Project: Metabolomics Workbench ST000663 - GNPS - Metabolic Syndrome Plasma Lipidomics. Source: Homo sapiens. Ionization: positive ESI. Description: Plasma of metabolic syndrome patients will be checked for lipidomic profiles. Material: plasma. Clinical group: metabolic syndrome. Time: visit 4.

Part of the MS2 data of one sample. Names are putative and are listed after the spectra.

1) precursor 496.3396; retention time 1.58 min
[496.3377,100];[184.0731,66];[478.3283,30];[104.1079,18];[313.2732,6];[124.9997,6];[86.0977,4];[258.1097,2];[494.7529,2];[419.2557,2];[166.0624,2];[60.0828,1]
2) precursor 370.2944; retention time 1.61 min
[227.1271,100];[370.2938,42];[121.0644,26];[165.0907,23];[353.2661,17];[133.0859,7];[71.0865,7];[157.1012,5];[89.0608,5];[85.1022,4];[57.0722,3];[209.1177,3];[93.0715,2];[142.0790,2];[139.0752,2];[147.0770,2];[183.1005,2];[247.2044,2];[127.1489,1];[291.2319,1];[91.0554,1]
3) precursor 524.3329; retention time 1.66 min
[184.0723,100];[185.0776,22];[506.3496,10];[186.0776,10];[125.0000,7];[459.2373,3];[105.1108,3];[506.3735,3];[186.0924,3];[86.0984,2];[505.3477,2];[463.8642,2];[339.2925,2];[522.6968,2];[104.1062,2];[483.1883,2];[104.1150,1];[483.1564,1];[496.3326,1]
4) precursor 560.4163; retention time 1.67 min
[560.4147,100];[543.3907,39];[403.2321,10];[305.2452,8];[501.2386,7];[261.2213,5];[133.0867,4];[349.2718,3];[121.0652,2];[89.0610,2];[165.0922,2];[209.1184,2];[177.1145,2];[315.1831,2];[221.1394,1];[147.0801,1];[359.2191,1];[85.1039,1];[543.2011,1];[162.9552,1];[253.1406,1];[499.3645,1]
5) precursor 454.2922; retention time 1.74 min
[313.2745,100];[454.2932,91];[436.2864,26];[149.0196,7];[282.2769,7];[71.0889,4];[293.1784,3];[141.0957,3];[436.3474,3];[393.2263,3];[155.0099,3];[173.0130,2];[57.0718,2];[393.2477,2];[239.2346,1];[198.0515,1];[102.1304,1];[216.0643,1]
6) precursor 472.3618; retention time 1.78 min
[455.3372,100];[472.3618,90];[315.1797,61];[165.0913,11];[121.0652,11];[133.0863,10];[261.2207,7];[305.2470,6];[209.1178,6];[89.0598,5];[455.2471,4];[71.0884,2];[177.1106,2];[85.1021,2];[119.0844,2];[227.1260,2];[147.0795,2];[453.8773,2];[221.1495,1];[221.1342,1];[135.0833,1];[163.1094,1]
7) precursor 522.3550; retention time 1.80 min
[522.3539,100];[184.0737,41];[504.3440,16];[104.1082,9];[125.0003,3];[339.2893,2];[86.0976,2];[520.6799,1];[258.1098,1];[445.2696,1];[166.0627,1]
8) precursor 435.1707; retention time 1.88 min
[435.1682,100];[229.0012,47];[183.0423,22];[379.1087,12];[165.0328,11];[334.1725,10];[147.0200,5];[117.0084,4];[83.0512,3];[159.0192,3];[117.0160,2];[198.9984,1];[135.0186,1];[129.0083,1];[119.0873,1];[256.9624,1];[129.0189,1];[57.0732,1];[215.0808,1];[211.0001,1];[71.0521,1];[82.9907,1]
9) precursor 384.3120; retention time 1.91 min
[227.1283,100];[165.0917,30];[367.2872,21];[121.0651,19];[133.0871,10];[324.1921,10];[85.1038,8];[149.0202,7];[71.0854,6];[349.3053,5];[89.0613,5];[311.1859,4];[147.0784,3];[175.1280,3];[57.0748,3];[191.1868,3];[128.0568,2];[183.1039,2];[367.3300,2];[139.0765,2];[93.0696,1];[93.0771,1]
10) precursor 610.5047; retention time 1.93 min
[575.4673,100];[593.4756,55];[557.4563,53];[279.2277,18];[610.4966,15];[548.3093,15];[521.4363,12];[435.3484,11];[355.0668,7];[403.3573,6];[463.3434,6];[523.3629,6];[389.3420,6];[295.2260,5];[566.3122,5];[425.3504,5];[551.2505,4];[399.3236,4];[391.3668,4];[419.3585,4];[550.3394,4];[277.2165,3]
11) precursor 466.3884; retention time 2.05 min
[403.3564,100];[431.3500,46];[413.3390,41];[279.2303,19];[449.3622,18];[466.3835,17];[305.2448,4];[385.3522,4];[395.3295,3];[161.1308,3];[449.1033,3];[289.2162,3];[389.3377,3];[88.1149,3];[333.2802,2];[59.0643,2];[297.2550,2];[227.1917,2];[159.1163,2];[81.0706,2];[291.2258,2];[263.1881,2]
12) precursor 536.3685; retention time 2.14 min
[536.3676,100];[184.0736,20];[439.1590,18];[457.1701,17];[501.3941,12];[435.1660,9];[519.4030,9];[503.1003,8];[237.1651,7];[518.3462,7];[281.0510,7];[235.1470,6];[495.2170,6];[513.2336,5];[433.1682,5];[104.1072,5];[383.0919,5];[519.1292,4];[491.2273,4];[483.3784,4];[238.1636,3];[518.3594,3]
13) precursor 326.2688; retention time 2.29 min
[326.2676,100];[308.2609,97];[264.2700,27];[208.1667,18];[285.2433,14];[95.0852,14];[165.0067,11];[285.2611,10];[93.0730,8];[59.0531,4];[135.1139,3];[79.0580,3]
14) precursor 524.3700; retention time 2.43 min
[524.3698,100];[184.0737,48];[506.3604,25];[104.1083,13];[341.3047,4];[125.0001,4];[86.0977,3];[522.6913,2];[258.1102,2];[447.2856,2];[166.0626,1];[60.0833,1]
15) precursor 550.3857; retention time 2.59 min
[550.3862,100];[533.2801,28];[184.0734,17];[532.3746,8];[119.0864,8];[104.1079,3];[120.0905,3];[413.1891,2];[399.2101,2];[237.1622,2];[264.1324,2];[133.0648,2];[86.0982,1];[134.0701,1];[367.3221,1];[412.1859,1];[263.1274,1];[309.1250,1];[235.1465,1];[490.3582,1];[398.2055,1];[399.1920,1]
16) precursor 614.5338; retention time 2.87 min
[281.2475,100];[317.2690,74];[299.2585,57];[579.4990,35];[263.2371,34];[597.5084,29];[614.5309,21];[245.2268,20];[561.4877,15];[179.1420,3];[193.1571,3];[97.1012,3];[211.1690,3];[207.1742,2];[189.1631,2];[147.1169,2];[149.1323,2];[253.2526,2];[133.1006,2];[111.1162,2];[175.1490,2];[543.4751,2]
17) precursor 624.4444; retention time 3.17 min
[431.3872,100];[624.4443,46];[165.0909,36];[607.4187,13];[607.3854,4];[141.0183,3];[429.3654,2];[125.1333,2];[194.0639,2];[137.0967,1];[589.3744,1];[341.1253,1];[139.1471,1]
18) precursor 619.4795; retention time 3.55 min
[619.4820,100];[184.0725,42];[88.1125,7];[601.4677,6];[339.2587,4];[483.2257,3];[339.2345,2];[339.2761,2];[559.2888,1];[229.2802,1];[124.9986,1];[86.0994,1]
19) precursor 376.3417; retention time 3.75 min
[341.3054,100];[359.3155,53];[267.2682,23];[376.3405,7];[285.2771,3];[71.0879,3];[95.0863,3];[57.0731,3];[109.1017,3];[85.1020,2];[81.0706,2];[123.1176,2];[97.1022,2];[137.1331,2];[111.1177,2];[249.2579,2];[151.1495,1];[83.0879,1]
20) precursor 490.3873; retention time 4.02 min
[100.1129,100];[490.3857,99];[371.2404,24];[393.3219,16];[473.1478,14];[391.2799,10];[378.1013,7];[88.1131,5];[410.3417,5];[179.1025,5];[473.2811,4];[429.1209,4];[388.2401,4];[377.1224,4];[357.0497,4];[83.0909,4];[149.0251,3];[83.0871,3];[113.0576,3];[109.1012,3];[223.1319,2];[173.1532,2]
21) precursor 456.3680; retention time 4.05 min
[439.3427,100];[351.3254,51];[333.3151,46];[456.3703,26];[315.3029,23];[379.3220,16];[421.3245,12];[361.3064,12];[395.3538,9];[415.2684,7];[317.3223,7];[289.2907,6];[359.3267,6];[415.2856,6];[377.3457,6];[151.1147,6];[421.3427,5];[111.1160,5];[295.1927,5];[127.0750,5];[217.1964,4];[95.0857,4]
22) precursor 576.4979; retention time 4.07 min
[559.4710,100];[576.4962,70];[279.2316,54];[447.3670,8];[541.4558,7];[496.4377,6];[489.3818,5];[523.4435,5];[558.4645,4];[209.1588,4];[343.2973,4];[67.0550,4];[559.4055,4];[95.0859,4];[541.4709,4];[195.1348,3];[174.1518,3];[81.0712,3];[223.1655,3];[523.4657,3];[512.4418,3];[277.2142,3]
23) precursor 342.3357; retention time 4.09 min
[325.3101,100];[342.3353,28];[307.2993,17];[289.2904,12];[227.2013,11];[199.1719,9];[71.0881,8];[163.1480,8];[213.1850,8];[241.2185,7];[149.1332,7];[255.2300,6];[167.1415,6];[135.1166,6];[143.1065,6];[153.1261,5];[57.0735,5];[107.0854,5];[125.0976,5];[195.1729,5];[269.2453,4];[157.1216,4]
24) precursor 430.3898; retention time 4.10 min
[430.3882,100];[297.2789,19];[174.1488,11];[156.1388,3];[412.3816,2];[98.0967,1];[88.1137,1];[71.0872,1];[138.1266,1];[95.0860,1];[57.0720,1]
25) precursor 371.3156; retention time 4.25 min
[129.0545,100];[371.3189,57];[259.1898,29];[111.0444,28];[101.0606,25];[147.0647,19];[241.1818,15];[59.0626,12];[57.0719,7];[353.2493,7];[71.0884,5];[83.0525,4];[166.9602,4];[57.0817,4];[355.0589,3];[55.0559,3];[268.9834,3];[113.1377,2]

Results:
1 (496.3396): Level 3: LPC 16:0 | C24H50NO7P | [M+H]+. Branching and the place of the chain on the backbone are not determined.
Peak assignments: 496.3377: precursor; 478.3283: C24H49NO6P+; 313.2732: C19H37O3+; 184.0731: C5H15NO4P+; 124.9997: C2H6O4P+; 104.1079: C5H14NO+; 86.0977: C5H12N+
2 (370.2944): Ion C21H40NO4+, likely [M+NH4]+ of C21H36O4; structure open.
Possible structures for C21H36O4 [M+NH4]+ (probability): 0.38 CCCCCCC(C)(C)c1ccc(OCCOCCOCCO)cc1; 0.62 other
Peak assignments: 370.2938: precursor; 227.1271: C12H19O4+; 165.0907: C10H13O2+; 157.1012: C12H13+; 121.0644: C8H9O+; 71.0865: C5H11+
3 (524.3329): Ion C25H51NO8P+, likely [M+H]+ of C25H50NO8P; structure open. Likely class: Glycerophospholipids.
Peak assignments: 184.0723: C5H15NO4P+; 125.0000: C2H6O4P+
4 (560.4163): Ion C30H58NO8+, likely [M+NH4]+ of C30H54O8; structure open.
Possible structures for C30H54O8 [M+NH4]+ (probability): 0.11 CCCCCCCCCCc1ccc(OCCOCCOCCOCCOCCOCCOCCO)cc1 (in silico); 0.04 CCCCCCCC(C)(C)c1ccc(OCCOCCOCCOCCOCCOCCOCCO)cc1 (in silico); 0.85 other
Peak assignments: 560.4147: precursor; 543.3907: C30H55O8+; 403.2321: C20H35O8+; 261.2213: C18H29O+; 209.1184: C12H17O3+; 165.0922: C10H13O2+; 121.0652: C8H9O+
5 (454.2922): Level 3: LPE 16:0 | C21H44NO7P | [M+H]+.
Peak assignments: 454.2932: precursor; 313.2745: C19H37O3+
6 (472.3618): Ion C26H50NO6+, likely [M+NH4]+ of C26H46O6; structure open. Likely class: Benzene and substituted derivatives.
Peak assignments: 472.3618: precursor; 455.3372: C26H47O6+; 315.1797: C16H27O6+; 209.1178: C12H17O3+; 165.0913: C10H13O2+; 121.0652: C8H9O+
7 (522.3550): Level 3: LPC 18:1 | C26H52NO7P | [M+H]+.
Peak assignments: 522.3539: precursor; 504.3440: C26H51NO6P+; 339.2893: C21H39O3+; 184.0737: C5H15NO4P+; 125.0003: C2H6O4P+; 104.1082: C5H14NO+; 86.0976: C5H12N+
8 (435.1707): Ion C19H33O7P2+, likely [M+H]+ of C19H32O7P2; structure open. Likely class: Benzene and substituted derivatives.
Possible structures for C19H32O7P2 [M+H]+ (probability): 0.20 CC(C)(C)c1ccc(OP2OCC(CO)(COP(O)O)CO2)c(C(C)(C)C)c1 (in silico); 0.80 other
Peak assignments: 435.1682: precursor; 379.1087: C15H25O7P2+; 229.0012: C5H11O6P2+; 147.0200: C5H8O3P+
9 (384.3120): Ion C22H42NO4+, likely [M+NH4]+ of C22H38O4; structure open.
Possible structures for C22H38O4 [M+NH4]+ (probability): 0.11 2-[2-(2-decoxyethoxy)ethoxy]ethoxybenzene, CCCCCCCCCCOCCOCCOCCOc1ccccc1; 0.89 other
Peak assignments: 367.2872: C22H39O4+; 227.1283: C12H19O4+; 165.0917: C10H13O2+; 121.0651: C8H9O+; 71.0854: C5H11+
10 (610.5047): Ion C36H68NO6+, likely [M+NH4]+ of C36H64O6; structure open.
Peak assignments: 593.4756: C36H65O6+; 575.4673: C36H63O5+; 557.4563: C36H61O4+; 521.4363: C36H57O2+; 435.3484: C27H47O4+; 403.3573: C27H47O2+; 389.3420: C26H45O2+; 295.2260: C18H31O3+
11 (466.3884): The ion is C28H52NO4+.
Peak assignments: 449.3622: C28H49O4+; 431.3500: C28H47O3+; 413.3390: C28H45O2+; 403.3564: C27H47O2+; 279.2303: C18H31O2+
12 (536.3685): LPC 19:1, C27H54NO7P, [M+H]+; lysophosphatidylcholine by its class-specific fragments.
Peak assignments: 536.3676: precursor; 518.3594: C27H53NO6P+; 237.1651: C18H21+; 184.0736: C5H15NO4P+; 104.1072: C5H14NO+
13 (326.2688): The ion is C19H36NO3+.
Peak assignments: 326.2676: precursor; 308.2609: C19H34NO2+; 285.2433: C17H33O3+; 264.2700: C18H34N+; 95.0852: C7H11+
14 (524.3700): Lipid: LPC 18:0 (C26H54NO7P, [M+H]+).
Peak assignments: 524.3698: precursor; 506.3604: C26H53NO6P+; 341.3047: C21H41O3+; 184.0737: C5H15NO4P+; 125.0001: C2H6O4P+; 104.1083: C5H14NO+
15 (550.3857): lysophosphatidylcholine; LPC 20:1; C28H56NO7P; [M+H]+.
Peak assignments: 550.3862: precursor; 532.3746: C28H55NO6P+; 237.1622: C11H26O3P+; 184.0734: C5H15NO4P+; 133.0648: C9H9O+; 119.0864: C9H11+; 104.1079: C5H14NO+
16 (614.5338): The ion is C36H72NO6+.
Peak assignments: 614.5309: precursor; 597.5084: C36H69O6+; 579.4990: C36H67O5+; 561.4877: C36H65O4+; 317.2690: C18H37O4+; 299.2585: C18H35O3+; 281.2475: C18H33O2+; 263.2371: C18H31O+; 245.2268: C18H29+
17 (624.4444): Ion C35H62NO8+, likely [M+NH4]+ of C35H58O8; structure open. Likely class: Prenol lipids.
Possible structures for C35H58O8 [M+NH4]+ (probability): 0.23 Cc1c(C)c2c(c(C)c1OC1OC(C(=O)O)C(O)C(O)C1O)CCC(C)(CCCC(C)CCCC(C)CCCC(C)C)O2 (in silico); 0.77 other
Peak assignments: 624.4443: precursor; 607.4187: C35H59O8+; 431.3872: C29H51O2+; 165.0909: C10H13O2+
18 (619.4795): SM 28:1;O2, C33H67N2O6P, [M+H]+; sphingomyelin by its class-specific fragments.
Peak assignments: 619.4820: precursor; 601.4677: C33H66N2O5P+; 339.2761: C16H40N2O3P+; 339.2345: C23H31O2+; 184.0725: C5H15NO4P+; 88.1125: C5H14N+
19 (376.3417): Ion C21H46NO4+, likely [M+NH4]+ of C21H42O4; structure open. Likely class: Glycerolipids.
Peak assignments: 376.3405: precursor; 359.3155: C21H43O4+; 341.3054: C21H41O3+; 267.2682: C18H35O+
20 (490.3873): Ion C30H52NO4+, likely [M+H]+ of C30H51NO4; structure open.
Peak assignments: 490.3857: precursor; 410.3417: C28H44NO+; 393.3219: C24H43NO3+•; 100.1129: C6H14N+; 88.1131: C5H14N+
21 (456.3680): Ion C26H50NO5+, likely [M+NH4]+ of C26H46O5; structure open.
Possible structures for C26H46O5 [M+NH4]+ (probability): 0.46 CCCCCCCCCCCCCCCCCC=C1CC(CO)(COC(C)=O)OC1=O; 0.54 other
Peak assignments: 456.3703: precursor; 439.3427: C26H47O5+; 395.3538: C25H47O3+; 379.3220: C24H43O3+; 351.3254: C23H43O2+; 333.3151: C23H41O+; 317.3223: C23H41+; 315.3029: C23H39+; 289.2907: C21H37+; 217.1964: C16H25+; 127.0750: C7H11O2+; 111.1160: C8H15+; 95.0857: C7H11+
22 (576.4979): Ion C36H66NO4+, likely [M+NH4]+ of C36H62O4; structure open.
Peak assignments: 576.4962: precursor; 559.4710: C36H63O4+; 496.4377: C30H58NO4+; 279.2316: C18H31O2+
23 (342.3357): The ion is C21H44NO2+.
Possible structures for C21H40O2 [M+NH4]+ (probability): 0.10 10-[(1R,2S)-2-octylcyclopropyl]decanoic acid, CCCCCCCCC1CC1CCCCCCCCCC(=O)O; 0.90 other
Peak assignments: 342.3353: precursor; 325.3101: C21H41O2+; 307.2993: C21H39O+; 289.2904: C21H37+; 227.2013: C14H27O2+; 213.1850: C13H25O2+; 163.1480: C12H19+; 157.1216: C9H17O2+; 149.1332: C11H17+; 143.1065: C8H15O2+; 135.1166: C10H15+; 107.0854: C8H11+
24 (430.3898): Ion C25H52NO4+, likely [M+H]+ of C25H51NO4; structure open. Likely class: Fatty Acyls.
Possible structures for C25H51NO4 [M+H]+ (probability): 0.17 CCCCCCCCCCCCCCCC(=O)OC(C)CN(CC(C)O)CC(C)O (in silico); 0.83 other
Peak assignments: 430.3882: precursor; 412.3816: C25H50NO3+; 297.2789: C19H37O2+; 174.1488: C9H20NO2+; 156.1388: C9H18NO+; 98.0967: C6H12N+
25 (371.3156): The ion is C22H43O4+. Likely class: Fatty Acyls.
Peak assignments: 371.3189: precursor; 259.1898: C14H27O4+; 147.0647: C6H11O4+; 129.0545: C6H9O3+; 111.0444: C6H7O2+; 101.0606: C5H9O2+
